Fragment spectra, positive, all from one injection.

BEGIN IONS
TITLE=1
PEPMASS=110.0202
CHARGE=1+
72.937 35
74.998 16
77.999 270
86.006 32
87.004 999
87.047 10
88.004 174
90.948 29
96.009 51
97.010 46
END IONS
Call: Not annotated. Eluted at 5.2 min.

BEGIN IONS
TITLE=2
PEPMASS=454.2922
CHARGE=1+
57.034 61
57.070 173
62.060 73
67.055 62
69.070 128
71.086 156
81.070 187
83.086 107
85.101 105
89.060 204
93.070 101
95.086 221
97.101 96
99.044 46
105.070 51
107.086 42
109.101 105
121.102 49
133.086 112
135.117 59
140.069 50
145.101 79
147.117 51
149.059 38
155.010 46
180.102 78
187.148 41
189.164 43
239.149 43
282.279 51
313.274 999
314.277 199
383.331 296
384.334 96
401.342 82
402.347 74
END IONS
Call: Lipid: LPE 16:0 (C21H44NO7P, [M+H]+). The spectrum gives chain length, not branching or attachment site. Eluted at 5.2 min.
Peaks:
- 57.034: C3H5O+
- 57.070: C4H9+
- 62.060: C2H8NO+
- 67.055: C5H7+
- 69.070: C5H9+
- 71.086: C5H11+
- 81.070: C6H9+
- 83.086: C6H11+
- 85.101: C6H13+
- 89.060: C4H9O2+
- 93.070: C7H9+
- 95.086: C7H11+
- 97.101: C7H13+
- 99.044: C5H7O2+
- 105.070: C8H9+
- 107.086: C8H11+
- 109.101: C8H13+
- 121.102: C9H13+
- 133.086: C6H13O3+
- 135.117: C10H15+
- 145.101: C11H13+
- 147.117: C11H15+
- 155.010: C3H8O5P+
- 180.102: C10H14NO2+
- 187.148: C14H19+
- 189.164: C14H21+
- 282.279: C18H36NO+
- 313.274: C19H37O3+

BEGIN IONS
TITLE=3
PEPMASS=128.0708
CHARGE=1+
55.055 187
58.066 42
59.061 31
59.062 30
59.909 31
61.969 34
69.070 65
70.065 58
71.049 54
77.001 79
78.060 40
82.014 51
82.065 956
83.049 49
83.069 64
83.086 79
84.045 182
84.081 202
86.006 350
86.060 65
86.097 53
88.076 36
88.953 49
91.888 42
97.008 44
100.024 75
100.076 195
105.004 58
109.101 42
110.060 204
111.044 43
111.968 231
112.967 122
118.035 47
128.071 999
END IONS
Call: Composition C6H10NO2+; not identified further. Estimated probability 1.00. Eluted at 5.3 min.
Candidates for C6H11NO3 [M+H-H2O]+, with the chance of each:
- Allysine, NC(CCCC=O)C(=O)O (7%)
- 5-oxo-norleucine, CC(=O)CCC(N)C(=O)O (4%)
- 4-amino-5-oxohexanoic acid, CC(=O)C(N)CCC(=O)O (4%)
- not listed (85%)
Peaks:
- 55.055: C4H7+ (loss of C2H3NO2)
- 58.066: C3H8N+ (loss of C3H2O2)
- 69.070: C5H9+ (loss of CHNO2)
- 70.065: C4H8N+ (loss of C2H2O2)
- 71.049: C4H7O+ (loss of C2H3NO)
- 82.065: C5H8N+ (loss of CH2O2)
- 83.049: C5H7O+ (loss of CH3NO)
- 84.045: C4H6NO+ (loss of C2H4O)
- 84.081: C5H10N+ (loss of CO2)
- 86.060: C4H8NO+ (loss of C2H2O)
- 100.076: C5H10NO+ (loss of CO)
- 110.060: C6H8NO+ (loss of H2O)
- 111.044: C6H7O2+ (loss of NH3)
- 128.071: C6H10NO2+ precursor

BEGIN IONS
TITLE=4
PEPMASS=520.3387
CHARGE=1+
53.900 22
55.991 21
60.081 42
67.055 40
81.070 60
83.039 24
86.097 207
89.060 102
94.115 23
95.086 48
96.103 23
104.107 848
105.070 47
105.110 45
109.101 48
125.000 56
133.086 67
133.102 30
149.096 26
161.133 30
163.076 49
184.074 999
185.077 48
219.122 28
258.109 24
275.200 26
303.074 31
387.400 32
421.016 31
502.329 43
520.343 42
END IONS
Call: Fragments are those of a lysophosphatidylcholine. Mass fits LPC 18:2, C26H50NO7P, as [M+H]+. Eluted at 5.1 min.
Peaks:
- 60.081: C3H10N+
- 67.055: C5H7+
- 81.070: C6H9+
- 86.097: C5H12N+
- 95.086: C7H11+
- 104.107: C5H14NO+
- 105.070: C8H9+
- 109.101: C8H13+
- 125.000: C2H6O4P+
- 163.076: C10H11O2+
- 184.074: C5H15NO4P+
- 502.329: C26H49NO6P+ (loss of H2O)
- 520.343: C26H51NO7P+ precursor

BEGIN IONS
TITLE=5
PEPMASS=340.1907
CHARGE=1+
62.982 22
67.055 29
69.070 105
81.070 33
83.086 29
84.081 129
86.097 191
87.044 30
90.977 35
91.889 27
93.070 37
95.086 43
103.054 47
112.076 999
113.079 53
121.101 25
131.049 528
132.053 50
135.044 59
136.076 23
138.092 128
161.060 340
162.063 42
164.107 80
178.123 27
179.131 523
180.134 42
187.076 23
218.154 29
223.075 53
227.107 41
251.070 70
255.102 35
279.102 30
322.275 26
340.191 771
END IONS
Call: Composition C21H26NO3+; not identified further. Likely class: Benzodioxoles. Estimated probability 0.99. Eluted at 5.4 min.
Peaks:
- 69.070: C5H9+
- 84.081: C5H10N+
- 86.097: C5H12N+
- 95.086: C7H11+
- 103.054: C8H7+
- 112.076: C6H10NO+
- 131.049: C9H7O+
- 135.044: C8H7O2+
- 138.092: C8H12NO+
- 161.060: C10H9O2+
- 164.107: C10H14NO+
- 179.131: C11H17NO+•
- 223.075: C15H11O2+
- 227.107: C15H15O2+
- 340.191: C21H26NO3+ precursor

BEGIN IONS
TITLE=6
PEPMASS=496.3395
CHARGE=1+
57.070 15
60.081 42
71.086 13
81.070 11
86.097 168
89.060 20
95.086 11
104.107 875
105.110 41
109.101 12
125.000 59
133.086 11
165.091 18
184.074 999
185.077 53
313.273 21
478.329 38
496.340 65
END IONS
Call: Level 3: LPC 16:0 | C24H50NO7P | [M+H]+. Eluted at 5.3 min.
Peaks:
- 60.081: C3H10N+
- 86.097: C5H12N+
- 104.107: C5H14NO+
- 125.000: C2H6O4P+
- 184.074: C5H15NO4P+
- 496.340: C24H51NO7P+ precursor

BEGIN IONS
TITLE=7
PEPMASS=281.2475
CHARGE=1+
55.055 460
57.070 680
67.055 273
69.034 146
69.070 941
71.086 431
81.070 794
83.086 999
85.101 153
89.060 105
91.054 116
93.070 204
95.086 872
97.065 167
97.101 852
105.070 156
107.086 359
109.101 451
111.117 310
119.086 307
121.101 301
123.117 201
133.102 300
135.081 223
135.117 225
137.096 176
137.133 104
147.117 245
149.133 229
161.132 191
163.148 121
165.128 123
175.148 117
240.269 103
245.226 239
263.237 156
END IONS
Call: Composition C18H33O2+; not identified further. Likely class: Fatty Acyls. Estimated probability 1.00. Eluted at 5.0 min.
Peaks:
- 55.055: C4H7+
- 57.070: C4H9+
- 67.055: C5H7+
- 69.034: C4H5O+
- 69.070: C5H9+
- 71.086: C5H11+
- 81.070: C6H9+
- 83.086: C6H11+
- 85.101: C6H13+
- 91.054: C7H7+
- 93.070: C7H9+
- 95.086: C7H11+
- 97.065: C6H9O+
- 97.101: C7H13+
- 105.070: C8H9+
- 107.086: C8H11+
- 109.101: C8H13+
- 111.117: C8H15+
- 119.086: C9H11+
- 121.101: C9H13+
- 123.117: C9H15+
- 133.102: C10H13+
- 135.081: C9H11O+
- 135.117: C10H15+
- 137.096: C9H13O+
- 137.133: C10H17+
- 147.117: C11H15+
- 149.133: C11H17+
- 163.148: C12H19+
- 165.128: C11H17O+
- 245.226: C18H29+ (loss of 2 H2O)
- 263.237: C18H31O+ (loss of H2O)

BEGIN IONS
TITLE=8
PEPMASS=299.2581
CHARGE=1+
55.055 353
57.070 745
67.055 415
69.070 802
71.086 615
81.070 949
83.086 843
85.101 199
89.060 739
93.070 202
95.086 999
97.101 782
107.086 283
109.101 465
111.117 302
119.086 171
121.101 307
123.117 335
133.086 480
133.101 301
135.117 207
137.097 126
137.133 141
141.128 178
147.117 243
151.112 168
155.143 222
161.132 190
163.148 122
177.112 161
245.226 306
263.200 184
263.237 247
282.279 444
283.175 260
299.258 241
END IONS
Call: Composition C18H35O3+; not identified further. Estimated probability 1.00. Eluted at 5.0 min.
Peaks:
- 55.055: C4H7+
- 57.070: C4H9+
- 67.055: C5H7+
- 69.070: C5H9+
- 71.086: C5H11+
- 81.070: C6H9+
- 83.086: C6H11+
- 85.101: C6H13+
- 93.070: C7H9+
- 95.086: C7H11+
- 97.101: C7H13+
- 107.086: C8H11+
- 109.101: C8H13+
- 111.117: C8H15+
- 119.086: C9H11+
- 121.101: C9H13+
- 123.117: C9H15+
- 133.101: C10H13+
- 135.117: C10H15+
- 137.097: C9H13O+
- 137.133: C10H17+
- 141.128: C9H17O+
- 147.117: C11H15+
- 151.112: C10H15O+
- 155.143: C10H19O+
- 161.132: C12H17+
- 163.148: C12H19+
- 245.226: C18H29+ (loss of 3 H2O)
- 263.237: C18H31O+ (loss of 2 H2O)
- 299.258: C18H35O3+ precursor

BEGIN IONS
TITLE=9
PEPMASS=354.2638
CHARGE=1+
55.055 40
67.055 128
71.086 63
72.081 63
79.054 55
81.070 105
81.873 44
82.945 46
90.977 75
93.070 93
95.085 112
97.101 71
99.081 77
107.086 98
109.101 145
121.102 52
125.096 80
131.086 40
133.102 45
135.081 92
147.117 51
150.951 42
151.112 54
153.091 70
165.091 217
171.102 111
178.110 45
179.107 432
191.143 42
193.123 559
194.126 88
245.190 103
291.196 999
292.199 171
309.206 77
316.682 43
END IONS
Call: Likely formula C20H32O4 ([M+NH4]+, ion C20H36NO4+). Likely class: Fatty Acyls. Estimated probability 0.96. Eluted at 5.3 min.
Candidates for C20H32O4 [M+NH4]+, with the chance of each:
- CCCCCc1ccc(C(=O)CCCCCCCC(=O)OCC)o1 (in silico) (11%)
- not listed (89%)
Peaks:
- 67.055: C5H7+
- 71.086: C5H11+
- 79.054: C6H7+
- 81.070: C6H9+
- 93.070: C7H9+
- 95.085: C7H11+
- 97.101: C7H13+
- 99.081: C6H11O+
- 107.086: C8H11+
- 109.101: C8H13+
- 121.102: C9H13+
- 125.096: C8H13O+
- 131.086: C10H11+
- 133.102: C10H13+
- 135.081: C9H11O+
- 147.117: C11H15+
- 151.112: C10H15O+
- 153.091: C9H13O2+
- 165.091: C10H13O2+
- 171.102: C9H15O3+
- 179.107: C11H15O2+
- 191.143: C13H19O+
- 193.123: C12H17O2+
- 245.190: C17H25O+
- 291.196: C18H27O3+ (loss of C2H9NO)
- 309.206: C18H29O4+ (loss of C2H7N)

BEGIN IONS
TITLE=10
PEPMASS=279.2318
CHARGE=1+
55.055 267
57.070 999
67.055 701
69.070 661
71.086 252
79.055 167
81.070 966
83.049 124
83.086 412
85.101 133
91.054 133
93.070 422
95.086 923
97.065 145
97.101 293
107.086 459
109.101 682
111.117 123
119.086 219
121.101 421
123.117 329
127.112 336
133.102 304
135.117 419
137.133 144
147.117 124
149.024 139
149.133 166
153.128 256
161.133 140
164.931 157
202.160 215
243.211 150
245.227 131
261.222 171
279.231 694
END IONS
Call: Composition C18H31O2+; not identified further. Likely class: Fatty Acyls. Estimated probability 1.00. Eluted at 5.1 min.
Peaks:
- 55.055: C4H7+
- 57.070: C4H9+
- 67.055: C5H7+
- 69.070: C5H9+
- 71.086: C5H11+
- 79.055: C6H7+
- 81.070: C6H9+
- 83.049: C5H7O+
- 83.086: C6H11+
- 85.101: C6H13+
- 91.054: C7H7+
- 93.070: C7H9+
- 95.086: C7H11+
- 97.065: C6H9O+
- 97.101: C7H13+
- 107.086: C8H11+
- 109.101: C8H13+
- 111.117: C8H15+
- 119.086: C9H11+
- 121.101: C9H13+
- 123.117: C9H15+
- 127.112: C8H15O+
- 133.102: C10H13+
- 135.117: C10H15+
- 137.133: C10H17+
- 147.117: C11H15+
- 149.133: C11H17+
- 153.128: C10H17O+
- 161.133: C12H17+
- 243.211: C18H27+ (loss of 2 H2O)
- 261.222: C18H29O+ (loss of H2O)
- 279.231: C18H31O2+ precursor

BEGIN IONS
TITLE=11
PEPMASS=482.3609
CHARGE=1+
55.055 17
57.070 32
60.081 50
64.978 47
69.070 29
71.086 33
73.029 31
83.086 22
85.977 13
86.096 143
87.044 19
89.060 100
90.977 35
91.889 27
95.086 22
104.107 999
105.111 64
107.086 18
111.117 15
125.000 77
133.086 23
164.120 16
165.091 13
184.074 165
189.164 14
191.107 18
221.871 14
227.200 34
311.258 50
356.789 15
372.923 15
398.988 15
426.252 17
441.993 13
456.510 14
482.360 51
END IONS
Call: C24H52NO6P, [M+H]+: LPC O-16:0 or an isomer (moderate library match). Belongs to ether lysophosphatidylcholine. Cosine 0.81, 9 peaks. Eluted at 5.4 min.
Peaks:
- 57.070: C4H9+
- 60.081: C3H10N+
- 71.086: C5H11+
- 86.096: C5H12N+
- 104.107: C5H14NO+
- 125.000: C2H6O4P+
- 184.074: C5H15NO4P+
- 482.360: C24H53NO6P+ precursor

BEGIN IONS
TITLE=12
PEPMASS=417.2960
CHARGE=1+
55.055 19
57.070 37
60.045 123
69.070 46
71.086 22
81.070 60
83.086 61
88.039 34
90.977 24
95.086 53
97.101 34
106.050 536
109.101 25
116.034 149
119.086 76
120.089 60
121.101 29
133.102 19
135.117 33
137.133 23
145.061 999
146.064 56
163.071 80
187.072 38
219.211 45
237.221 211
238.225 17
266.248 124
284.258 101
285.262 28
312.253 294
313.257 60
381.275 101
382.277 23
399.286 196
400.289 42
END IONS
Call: Likely formula C21H40N2O6 ([M+H]+, ion C21H41N2O6+). Likely class: Carboxylic acids and derivatives. Estimated probability 1.00. Eluted at 5.2 min.
Candidates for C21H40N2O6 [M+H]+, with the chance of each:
- CCCCCCCCCCCCCC(O)CC(=O)NCC(=O)NC(CO)C(=O)O (in silico) (15%)
- CC(C)CCCCCCCCCCC(O)CC(=O)NCC(=O)NC(CO)C(=O)O (in silico) (6%)
- not listed (79%)
Peaks:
- 60.045: C2H6NO+
- 69.070: C5H9+
- 81.070: C6H9+
- 83.086: C6H11+
- 95.086: C7H11+
- 106.050: C3H8NO3+
- 116.034: C4H6NO3+
- 119.086: C9H11+
- 145.061: C5H9N2O3+
- 163.071: C5H11N2O4+
- 219.211: C16H27+
- 237.221: C16H29O+
- 266.248: C17H32NO+
- 284.258: C17H34NO2+
- 312.253: C18H34NO3+
- 381.275: C21H37N2O4+ (loss of 2 H2O)
- 399.286: C21H39N2O5+ (loss of H2O)

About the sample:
Organism: Homo sapiens
Instrument: Q Exactive
Study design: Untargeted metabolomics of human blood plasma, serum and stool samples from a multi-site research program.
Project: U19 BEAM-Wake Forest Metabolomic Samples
